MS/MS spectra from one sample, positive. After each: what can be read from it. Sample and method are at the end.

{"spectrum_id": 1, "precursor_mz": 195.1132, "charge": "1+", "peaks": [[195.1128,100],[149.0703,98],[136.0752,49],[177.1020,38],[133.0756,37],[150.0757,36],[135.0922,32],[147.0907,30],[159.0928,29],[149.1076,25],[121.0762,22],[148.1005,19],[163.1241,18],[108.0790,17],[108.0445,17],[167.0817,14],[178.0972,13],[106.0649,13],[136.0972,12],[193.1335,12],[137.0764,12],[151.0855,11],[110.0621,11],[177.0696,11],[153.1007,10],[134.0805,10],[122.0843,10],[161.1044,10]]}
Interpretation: The ion is C10H15N2O2+. RT 0.7 min.
Peak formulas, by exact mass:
  106.0649 = C7H8N+
  108.0445 = C6H6NO+
  121.0762 = C7H9N2+
  122.0843 = C7H10N2+•
  133.0756 = C8H9N2+
  136.0752 = C8H10NO+
  148.1005 = C9H12N2+•
  149.0703 = C8H9N2O+
  149.1076 = C9H13N2+
  151.0855 = C8H11N2O+
  159.0928 = C10H11N2+
  167.0817 = C8H11N2O2+
  177.1020 = C10H13N2O+
  195.1128 = C10H15N2O2+ (precursor)

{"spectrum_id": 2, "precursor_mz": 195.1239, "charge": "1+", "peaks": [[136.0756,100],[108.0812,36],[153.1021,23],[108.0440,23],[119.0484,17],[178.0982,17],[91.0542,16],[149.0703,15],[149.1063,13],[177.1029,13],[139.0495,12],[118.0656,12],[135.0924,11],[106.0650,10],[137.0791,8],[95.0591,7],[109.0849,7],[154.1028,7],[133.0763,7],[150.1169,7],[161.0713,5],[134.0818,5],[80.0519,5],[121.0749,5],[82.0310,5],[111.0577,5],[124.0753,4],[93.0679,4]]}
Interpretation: Precursor ion composition C9H15N4O+; no structure assigned. RT 0.7 min.
Peak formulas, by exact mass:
  91.0542 = C7H7+
  95.0591 = C5H7N2+
  106.0650 = C7H8N+
  108.0440 = C6H6NO+
  108.0812 = C7H10N+
  118.0656 = C8H8N+
  121.0749 = C7H9N2+
  124.0753 = C7H10NO+
  133.0763 = C8H9N2+
  136.0756 = C8H10NO+
  149.0703 = C8H9N2O+
  153.1021 = C8H13N2O+
  178.0982 = C9H12N3O+

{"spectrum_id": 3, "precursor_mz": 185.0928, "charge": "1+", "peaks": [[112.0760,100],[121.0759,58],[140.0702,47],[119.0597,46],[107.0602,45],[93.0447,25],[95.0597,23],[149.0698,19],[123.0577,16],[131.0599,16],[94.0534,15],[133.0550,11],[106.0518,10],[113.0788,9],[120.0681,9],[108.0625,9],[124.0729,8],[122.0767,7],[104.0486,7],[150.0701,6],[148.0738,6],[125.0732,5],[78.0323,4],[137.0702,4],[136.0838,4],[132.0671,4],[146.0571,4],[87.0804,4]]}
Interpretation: Ion C8H13N2O3+, likely [M+H]+ of C8H12N2O3; structure open. Class: Diazines. RT 0.8 min.
Ranked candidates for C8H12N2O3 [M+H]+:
  4-pyrazin-2-ylbutane-1,2,3-triol, OCC(O)C(O)Cc1cnccn1 (0.49)
  3-[3-(hydroxymethyl)pyrazin-2-yl]propane-1,2-diol, OCc1nccnc1CC(O)CO (0.04)
  none of these (0.47)
Peak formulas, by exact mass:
  93.0447 = C5H5N2+
  94.0534 = C5H6N2+•
  95.0597 = C5H7N2+
  104.0486 = C7H6N+
  106.0518 = C6H6N2+•
  107.0602 = C6H7N2+
  112.0760 = C6H10NO+
  119.0597 = C7H7N2+
  121.0759 = C7H9N2+
  131.0599 = C8H7N2+
  137.0702 = C7H9N2O+
  140.0702 = C7H10NO2+
  149.0698 = C8H9N2O+

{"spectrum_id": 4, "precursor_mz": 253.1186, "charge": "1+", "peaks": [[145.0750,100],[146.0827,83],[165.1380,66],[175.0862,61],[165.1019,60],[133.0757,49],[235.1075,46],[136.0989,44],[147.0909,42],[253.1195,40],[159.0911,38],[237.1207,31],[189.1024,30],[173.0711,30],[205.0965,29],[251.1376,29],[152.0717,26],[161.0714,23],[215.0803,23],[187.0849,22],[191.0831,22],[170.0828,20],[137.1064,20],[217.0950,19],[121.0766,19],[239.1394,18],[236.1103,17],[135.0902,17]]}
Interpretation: Tentative composition C12H17N2O4+. RT 0.8 min.
Peak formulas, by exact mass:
  121.0766 = C7H9N2+
  133.0757 = C8H9N2+
  136.0989 = C8H12N2+•
  137.1064 = C8H13N2+
  145.0750 = C9H9N2+
  146.0827 = C9H10N2+•
  152.0717 = C8H10NO2+
  159.0911 = C10H11N2+
  161.0714 = C9H9N2O+
  165.1019 = C9H13N2O+
  165.1380 = C10H17N2+
  170.0828 = C11H10N2+•
  173.0711 = C10H9N2O+
  175.0862 = C10H11N2O+
  189.1024 = C11H13N2O+
  205.0965 = C11H13N2O2+
  235.1075 = C12H15N2O3+
  253.1195 = C12H17N2O4+ (precursor)

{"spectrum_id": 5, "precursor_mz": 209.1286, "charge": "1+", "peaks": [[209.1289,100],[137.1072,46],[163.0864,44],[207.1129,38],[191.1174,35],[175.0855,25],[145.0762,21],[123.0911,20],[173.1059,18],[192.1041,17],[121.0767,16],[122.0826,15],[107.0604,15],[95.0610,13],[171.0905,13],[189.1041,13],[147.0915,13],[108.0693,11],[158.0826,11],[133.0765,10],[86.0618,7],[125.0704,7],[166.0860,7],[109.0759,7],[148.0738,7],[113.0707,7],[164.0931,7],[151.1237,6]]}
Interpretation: The ion is C11H17N2O2+. RT 0.8 min.
Peak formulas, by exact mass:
  95.0610 = C5H7N2+
  107.0604 = C6H7N2+
  108.0693 = C6H8N2+•
  109.0759 = C6H9N2+
  113.0707 = C5H9N2O+
  121.0767 = C7H9N2+
  122.0826 = C7H10N2+•
  123.0911 = C7H11N2+
  125.0704 = C6H9N2O+
  133.0765 = C8H9N2+
  137.1072 = C8H13N2+
  145.0762 = C9H9N2+
  151.1237 = C9H15N2+
  158.0826 = C10H10N2+•
  163.0864 = C9H11N2O+
  164.0931 = C9H12N2O+•
  166.0860 = C9H12NO2+
  173.1059 = C11H13N2+
  175.0855 = C10H11N2O+
  191.1174 = C11H15N2O+
  209.1289 = C11H17N2O2+ (precursor)

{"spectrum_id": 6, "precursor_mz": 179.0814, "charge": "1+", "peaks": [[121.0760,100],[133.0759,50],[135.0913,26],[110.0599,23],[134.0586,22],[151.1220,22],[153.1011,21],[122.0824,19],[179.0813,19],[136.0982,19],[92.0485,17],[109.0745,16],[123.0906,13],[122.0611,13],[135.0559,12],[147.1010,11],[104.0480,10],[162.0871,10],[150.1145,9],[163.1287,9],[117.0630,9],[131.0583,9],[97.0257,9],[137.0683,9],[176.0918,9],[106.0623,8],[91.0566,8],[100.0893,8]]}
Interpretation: The ion is C9H11N2O2+. RT 0.8 min.
Peak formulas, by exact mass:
  92.0485 = C6H6N+
  110.0599 = C6H8NO+
  121.0760 = C7H9N2+
  122.0611 = C7H8NO+
  123.0906 = C7H11N2+
  133.0759 = C8H9N2+
  135.0559 = C7H7N2O+
  179.0813 = C9H11N2O2+ (precursor)

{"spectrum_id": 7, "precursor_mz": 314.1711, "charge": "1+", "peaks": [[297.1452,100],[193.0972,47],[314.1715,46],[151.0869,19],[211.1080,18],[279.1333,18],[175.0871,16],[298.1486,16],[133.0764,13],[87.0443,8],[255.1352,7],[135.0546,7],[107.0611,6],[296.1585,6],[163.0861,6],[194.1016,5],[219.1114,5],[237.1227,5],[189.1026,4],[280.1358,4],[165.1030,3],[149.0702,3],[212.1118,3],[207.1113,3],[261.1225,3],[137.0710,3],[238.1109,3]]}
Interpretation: Ion C14H24N3O5+, likely [M+NH4]+ of C14H20N2O5; structure open. RT 0.8 min.
Peak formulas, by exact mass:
  87.0443 = C4H7O2+
  107.0611 = C6H7N2+
  133.0764 = C8H9N2+
  135.0546 = C7H7N2O+
  151.0869 = C8H11N2O+
  163.0861 = C9H11N2O+
  189.1026 = C11H13N2O+
  193.0972 = C10H13N2O2+
  211.1080 = C10H15N2O3+
  219.1114 = C12H15N2O2+
  237.1227 = C12H17N2O3+
  255.1352 = C12H19N2O4+
  279.1333 = C14H19N2O4+
  296.1585 = C14H22N3O4+
  297.1452 = C14H21N2O5+
  314.1715 = C14H24N3O5+ (precursor)

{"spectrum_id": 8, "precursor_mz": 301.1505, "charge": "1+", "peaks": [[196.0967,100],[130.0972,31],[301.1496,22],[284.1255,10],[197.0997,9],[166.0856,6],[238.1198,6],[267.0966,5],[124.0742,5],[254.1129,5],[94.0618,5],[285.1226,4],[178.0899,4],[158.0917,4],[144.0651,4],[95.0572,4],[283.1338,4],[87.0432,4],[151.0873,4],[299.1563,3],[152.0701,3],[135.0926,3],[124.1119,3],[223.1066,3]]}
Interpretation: Tentative composition C12H21N4O5+. Class: Carboxylic acids and derivatives. RT 0.9 min.
Peak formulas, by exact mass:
  130.0972 = C5H12N3O+
  158.0917 = C6H12N3O2+
  166.0856 = C9H12NO2+
  196.0967 = C10H14NO3+
  238.1198 = C11H16N3O3+
  254.1129 = C11H16N3O4+
  284.1255 = C12H18N3O5+
  301.1496 = C12H21N4O5+ (precursor)

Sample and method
Organism: Solanum tuberosum
Instrument: maXis Impact
Study design: Metabolites of potato tubers were profiled by C18 LC-MS/MS in positive mode. Six potato types with white, red or purple flesh were compared after six processing methods (raw, baked, fried, chipped, microwaved, steamed), with three replicates each.
Method: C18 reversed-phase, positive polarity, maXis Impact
Treatment: Chips
Flesh color: Red
Strain: Mountain Rose
Material: potato tuber
Data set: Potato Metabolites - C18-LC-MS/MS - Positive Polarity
